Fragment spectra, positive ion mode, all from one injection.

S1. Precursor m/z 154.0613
85.080 = 5.2
110.080 = 7.3
112.042 = 7.1
123.020 = 13.4 = C5H3N2O2+ (CH5N lost)
136.050 = 100.0 = C6H6N3O+ (H2O lost)
137.051 = 8.6
Annotation: Likely formula C6H7N3O2 ([M+H]+, ion C6H8N3O2+). RT = 0.3 min.
Possible structures for C6H7N3O2 [M+H]+ (probability): 2-Amino-4-methylpyrimidine-5-carboxylic acid, Cc1nc(N)ncc1C(=O)O 11% | none of these 89%

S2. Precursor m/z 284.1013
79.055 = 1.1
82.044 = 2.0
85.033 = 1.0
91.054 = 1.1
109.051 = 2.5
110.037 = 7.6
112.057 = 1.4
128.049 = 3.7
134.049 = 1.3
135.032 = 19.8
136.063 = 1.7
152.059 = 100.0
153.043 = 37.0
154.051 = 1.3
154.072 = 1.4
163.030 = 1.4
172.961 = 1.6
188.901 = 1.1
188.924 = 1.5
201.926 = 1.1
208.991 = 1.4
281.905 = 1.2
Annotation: Likely formula C10H13N5O5 ([M+H]+, ion C10H14N5O5+). RT = 0.6 min.
Possible structures for C10H13N5O5 [M+H]+ (probability): Guanosine, Nc1nc2c(ncn2C2OC(CO)C(O)C2O)c(=O)[nH]1 43% | none of these 57%

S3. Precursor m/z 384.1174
84.048 = 4.1
84.082 = 6.2
86.100 = 13.2
94.045 = 4.9
110.074 = 8.5
119.039 = 4.5
121.051 = 6.8
125.001 = 9.4
133.053 = 4.2
136.064 = 36.9
137.046 = 12.2
148.063 = 19.7 = C6H6N5+
162.080 = 59.4
163.085 = 4.7
184.076 = 3.3
188.060 = 24.0
192.055 = 32.3
206.069 = 10.9
234.067 = 16.0
252.075 = 100.0
253.074 = 5.2
384.115 = 11.9 = precursor
Annotation: Level 3: C14H17N5O8 | [M+H]+ | S-N6-succinyladenosine or isomer | O=C(O)CC(Nc1ncnc2c1ncn2C1OC(CO)C(O)C1O)C(=O)O. RT = 2.3 min

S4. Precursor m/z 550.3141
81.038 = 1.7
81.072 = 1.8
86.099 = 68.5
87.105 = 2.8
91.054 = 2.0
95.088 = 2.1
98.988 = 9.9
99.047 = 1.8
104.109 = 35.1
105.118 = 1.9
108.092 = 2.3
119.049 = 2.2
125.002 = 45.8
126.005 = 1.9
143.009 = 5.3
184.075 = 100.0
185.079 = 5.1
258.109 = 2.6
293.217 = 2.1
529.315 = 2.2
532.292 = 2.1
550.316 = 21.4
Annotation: The ion is C26H49NO9P+. RT = 3.0 min

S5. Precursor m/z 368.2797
79.055 = 19.9 = C6H7+
81.074 = 23.3
85.030 = 100.0 = C4H5O2+
86.033 = 11.0
91.055 = 27.3 = C7H7+
93.073 = 15.0
95.089 = 7.1
105.047 = 12.7
107.088 = 8.0
109.104 = 14.0
115.055 = 7.6 = C9H7+
117.035 = 6.7 = C8H5O+
117.074 = 8.4
129.073 = 12.1
131.086 = 12.4 = C10H11+
155.087 = 8.0 = C12H11+
159.117 = 8.4 = C12H15+
171.067 = 12.8 = C8H11O4+
183.083 = 5.9
243.062 = 6.0
299.211 = 8.2
368.277 = 26.4 = precursor
Annotation: The ion is C21H38NO4+. RT = 3.0 min

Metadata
Organism: Mus musculus
MS platform: maXis
Health: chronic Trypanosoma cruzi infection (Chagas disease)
Material: heart tissue
Title: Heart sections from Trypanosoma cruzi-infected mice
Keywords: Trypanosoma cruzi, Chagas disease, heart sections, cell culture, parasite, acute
